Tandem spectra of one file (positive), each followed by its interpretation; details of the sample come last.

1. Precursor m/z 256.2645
# SHORT (≤ 10 %)
71.0881 / 98.0980 [C6H12N+]
# MEDIUM (10–50 %)
70.0671 [C4H8N+] / 83.0870 [C6H11+] / 84.0815 [C5H10N+] / 238.2525 [C16H32N+]
# TALL (> 50 %)
256.2654 [C16H34NO+ precursor]
Call: C16H34NO+; most likely C16H33NO as [M+H]+. No structure assigned. Estimated probability 0.95. Retention 525 s.

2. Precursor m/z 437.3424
# SHORT (≤ 10 %)
95.0858 [C7H11+] / 109.0661 [C7H9O+] / 109.1023 [C8H13+] / 111.1191 [C8H15+] / 121.1033 [C9H13+] / 133.1004 [C10H13+] / 135.1172 [C10H15+] / 137.1328 [C10H17+] / 149.1342 [C11H17+] / 151.1507 [C11H19+] / 161.1321 [C12H17+] / 163.1109 [C11H15O+] / 175.1472 [C13H19+] / 189.1666 [C14H21+] / 191.1804 [C14H23+] / 199.1495 [C15H19+] / 215.1774 / 233.1891 [C16H25O+] / 423.3641
# MEDIUM (10–50 %)
149.0959 [C10H13O+] / 177.1645 [C13H21+] / 235.1722 [C15H23O2+] / 287.2397 [C20H31O+]
# TALL (> 50 %)
437.3427 [C30H45O2+ precursor]
Call: Ion formula C30H45O2+; adduct and structure open. Estimated probability 0.92. Retention 536 s.

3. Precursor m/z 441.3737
# SHORT (≤ 10 %)
95.0865 [C7H11+] / 107.0863 [C8H11+] / 109.1019 [C8H13+] / 119.0849 [C9H11+] / 121.1020 [C9H13+] / 123.1176 [C9H15+] / 133.1014 [C10H13+] / 135.0814 [C9H11O+] / 135.1170 [C10H15+] / 137.1328 [C10H17+] / 147.1161 [C11H15+] / 149.0963 [C10H13O+] / 149.1325 [C11H17+] / 159.1194 / 161.1319 [C12H17+] / 175.1477 [C13H19+] / 177.1648 [C13H21+] / 189.1646 [C14H21+] / 191.1799 [C14H23+] / 215.1800 [C16H23+] / 217.1576 / 233.1919 [C16H25O+] / 235.1703 [C15H23O2+] / 288.2418 / 423.3653 [C30H47O+] / 424.3670
# MEDIUM (10–50 %)
287.2381 [C20H31O+]
# TALL (> 50 %)
441.3739 [C30H49O2+ precursor]
Call: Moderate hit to 11-oxo-alpha-amyrin, CC1CCC2(C)CCC3(C)C(=CC(=O)C4C5(C)CCC(O)C(C)(C)C5CCC43C)C2C1C; C30H48O2 as [M+H]+. The formula is firmer than the structure. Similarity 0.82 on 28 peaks. Retention 536 s.

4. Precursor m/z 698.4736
# SHORT (≤ 10 %)
115.0749 [C6H11O2+] / 117.0942 / 156.0946 / 175.1285 / 184.0725 [C5H15NO4P+] / 233.1782 [C12H25O4+] / 387.2379 / 389.2524 / 445.2838 / 447.2986 / 679.4549 / 695.4684 / 696.5376
# TALL (> 50 %)
698.4717 [C38H69NO8P+ precursor]
Call: Lipid: PC 30:4 (C38H68NO8P, [M+H]+). Retention 549 s.

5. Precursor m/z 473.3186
# SHORT (≤ 10 %)
250.0742 / 305.0960 / 306.1307 / 418.2661
# MEDIUM (10–50 %)
249.0694 / 305.1317 [C17H22O3P+] / 337.1038 / 362.1987 / 417.2532 [C25H38O3P+]
# TALL (> 50 %)
361.1940 [C21H30O3P+]
Call: C29H46O3P+; most likely C29H45O3P as [M+H]+. No structure assigned. Likely class: Benzene and substituted derivatives. Estimated probability 0.94. Retention 560 s.
Candidates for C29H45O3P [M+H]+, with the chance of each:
  0.25 CC(C)(C)c1ccc(OP(C)(=O)Oc2ccc(C(C)(C)C)cc2C(C)(C)C)c(C(C)(C)C)c1
  0.14 bis(2,4-ditert-butylphenyl) methyl phosphite, COP(Oc1ccc(C(C)(C)C)cc1C(C)(C)C)Oc1ccc(C(C)(C)C)cc1C(C)(C)C
  0.11 Cc1cc(C(C)(C)C)c(OP(O)Oc2ccc(C(C)(C)C)cc2C(C)(C)C)c(C(C)(C)C)c1
  0.50 something else

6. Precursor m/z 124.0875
# SHORT (≤ 10 %)
80.0520 / 81.0597
# MEDIUM (10–50 %)
82.0649 [C5H8N+] / 83.0607 [C4H7N2+] / 84.0451 / 84.0574 [C3H6N3+] / 107.0611 [C6H7N2+]
# TALL (> 50 %)
124.0886 [C6H10N3+ precursor]
Call: Ion formula C6H10N3+; adduct and structure open. Likely class: Diazines. Estimated probability 1.00. Retention 728 s.

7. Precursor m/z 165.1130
# SHORT (≤ 10 %)
94.0657 / 95.0611 [C5H7N2+] / 96.0709 / 103.0560 / 105.0409 / 106.0655 [C7H8N+] / 108.0677 / 109.0779 [C6H9N2+] / 111.0857 / 120.0800 / 121.0872 / 132.0679 / 136.0891 [C7H10N3+] / 137.0949 / 149.0876 / 150.0981 / 163.1258
# MEDIUM (10–50 %)
107.0607 [C6H7N2+] / 122.0788 / 123.0806 / 123.0895 / 125.0813 [C5H9N4+] / 147.0926 / 163.0970 / 165.1138 [C8H13N4+ precursor]
# TALL (> 50 %)
83.0610 [C4H7N2+] / 124.0867 [C6H10N3+] / 148.0867 [C8H10N3+]
Call: Tentative composition C8H13N4+. Estimated probability 0.81. Retention 730 s.

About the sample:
Source: Homo sapiens
Instrument: maXis
Preparation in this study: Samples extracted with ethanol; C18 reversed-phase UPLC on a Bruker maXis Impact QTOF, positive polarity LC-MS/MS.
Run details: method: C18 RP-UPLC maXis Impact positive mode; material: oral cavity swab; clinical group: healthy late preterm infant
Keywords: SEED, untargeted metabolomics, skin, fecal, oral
